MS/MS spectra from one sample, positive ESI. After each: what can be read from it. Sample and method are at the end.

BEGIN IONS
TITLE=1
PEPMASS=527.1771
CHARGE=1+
85.0289 39
109.0286 51 C6H5O2+
127.0390 119 C6H7O3+
237.1118 223 C13H17O4+
261.1118 39
279.1223 999 C15H19O5+
END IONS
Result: Ion formula C24H31O13+; adduct and structure open. Estimated probability 0.91. RT = 5.5 min

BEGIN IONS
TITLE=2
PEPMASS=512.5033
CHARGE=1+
228.2318 44 C14H30NO+
256.2631 421 C16H34NO+
274.2735 21 C16H36NO2+
283.2628 327 C18H35O2+
311.2939 33 C20H39O2+
512.5034 999 C32H66NO3+ precursor
END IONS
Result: Ion formula C32H66NO3+; adduct and structure open. Estimated probability 0.99. RT = 8.2 min

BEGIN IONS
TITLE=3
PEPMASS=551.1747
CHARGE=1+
82.9078 34
177.0558 47 C10H9O3+
183.1444 40
227.0525 71 C8H12NaO6+
241.2237 42
247.0577 46 C11H12NaO5+
271.0421 66 C9H12NaO8+
287.0887 66 C14H16NaO5+
302.1125 105 C15H19NaO5+•
303.0493 104
303.1203 406 C15H20NaO5+
335.1693 155
335.2257 59
465.1747 176 C21H30NaO10+ (C3H2O3 lost)
507.1831 726 C23H32NaO11+ (CO2 lost)
551.1732 999 C24H32NaO13+ precursor
END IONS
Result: C24H32NaO13+; most likely C24H32O13 as [M+Na]+. No structure assigned. Estimated probability 0.95. RT = 5.3 min

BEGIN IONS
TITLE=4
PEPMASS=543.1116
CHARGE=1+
77.0166 5
83.0411 5
194.0527 7
207.0648 8 C11H11O4+
227.0529 81 C8H12NaO6+
333.7850 7
338.0397 39 C16H11NaO7+•
339.0469 101 C16H12NaO7+
507.2320 8
543.1107 999 C24H24NaO13+ precursor
END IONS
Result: Ion formula C24H24NaO13+; adduct and structure open. Estimated probability 0.92. RT = 5.3 min.
Chance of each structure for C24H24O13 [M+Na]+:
COc1cc(-c2oc3cc(O)cc(O)c3c(=O)c2OC2OC(CO)C(O)C(OC(C)=O)C2O)ccc1O: 30%
Pedaliin 6''-acetate, COc1cc2oc(-c3ccc(O)c(O)c3)cc(=O)c2c(O)c1OC1OC(COC(C)=O)C(O)C(O)C1O: 12%
something else: 58%

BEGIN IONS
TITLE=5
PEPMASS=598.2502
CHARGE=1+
245.0809 43 C14H13O4+
263.0911 999 C14H15O5+
277.1064 185 C15H17O5+
295.1181 154 C15H19O6+
335.1240 34
335.1642 50
END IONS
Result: C28H40NO13+; most likely C28H36O13 as [M+NH4]+. No structure assigned. Likely class: Lignan glycosides. Estimated probability 0.97. RT = 5.1 min

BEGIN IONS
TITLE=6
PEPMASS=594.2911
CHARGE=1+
75.9175 56
82.9050 54
137.0597 999 C8H9O2+
161.0599 240 C10H9O2+
175.0746 343 C11H11O2+
187.0757 146 C12H11O2+
199.0753 77 C13H11O2+
251.1054 78
279.1018 236 C18H15O3+
291.1013 87 C19H15O3+
299.2945 73
311.1276 778 C19H19O4+
323.1281 268 C20H19O4+
335.2447 123 C17H35O6+
335.2841 245
341.1376 107 C20H21O5+
END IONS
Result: C30H44NO11+; most likely C30H40O11 as [M+NH4]+. No structure assigned. Likely class: 2-arylbenzofuran flavonoids. Estimated probability 0.97. RT = 6.6 min.
Chance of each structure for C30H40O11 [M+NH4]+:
CCCCOCC=Cc1cc(OC)c2c(c1)C(CO)C(c1ccc(OC3OC(CO)C(O)C(O)C3O)c(OC)c1)O2 (in silico): 12%
something else: 88%

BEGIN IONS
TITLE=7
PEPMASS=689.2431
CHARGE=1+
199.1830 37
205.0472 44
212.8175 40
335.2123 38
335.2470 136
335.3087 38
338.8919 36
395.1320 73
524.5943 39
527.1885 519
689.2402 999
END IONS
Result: No confident match or formula. RT = 5.5 min

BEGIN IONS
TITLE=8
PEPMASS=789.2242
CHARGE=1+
85.0288 67 C4H5O2+
335.1600 74
415.0830 31
447.1079 118 C25H19O8+
465.1178 954 C25H21O9+
627.1703 999 C31H31O14+
746.2463 49
END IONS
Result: C37H41O19+; most likely C37H40O19 as [M+H]+. No structure assigned. Estimated probability 0.92. RT = 5.1 min

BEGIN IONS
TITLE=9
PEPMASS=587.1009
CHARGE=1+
185.0407 15
227.0513 73
271.0420 155 C9H12NaO8+
338.0393 162 C16H11NaO7+•
339.0476 423 C16H12NaO7+
479.1742 17
501.1025 119
543.1110 286 C24H24NaO13+ (CO2 lost)
587.1006 999 C25H24NaO15+ precursor
END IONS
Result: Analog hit: Quercetin 3-O-malonylglucoside | O=C(O)CC(=O)OCC1OC(Oc2c(-c3ccc(O)c(O)c3)oc3cc(O)cc(O)c3c2=O)C(O)C(O)C1O | [M+Na]+ | delta +14.0157 | +CH2. Formula C25H24O15, [M+Na]+. The link is tentative. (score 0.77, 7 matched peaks). RT = 5.0 min

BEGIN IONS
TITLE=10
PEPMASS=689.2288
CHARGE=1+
85.0288 86 C4H5O2+
109.0288 39
127.0391 123 C6H7O3+
145.0495 41 C6H9O4+
237.1121 96 C13H17O4+
279.1227 999 C15H19O5+
END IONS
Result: Tentative composition C30H41O18+. Estimated probability 0.79. RT = 5.3 min

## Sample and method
Organism or sample type: Schoenoplectus pungens
MS platform: Orbitrap Fusion
Study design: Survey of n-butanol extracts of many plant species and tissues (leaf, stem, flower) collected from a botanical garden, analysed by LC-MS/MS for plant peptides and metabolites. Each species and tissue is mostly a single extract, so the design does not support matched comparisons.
Setting: botanical garden, adult live plants
Material: leaf
Data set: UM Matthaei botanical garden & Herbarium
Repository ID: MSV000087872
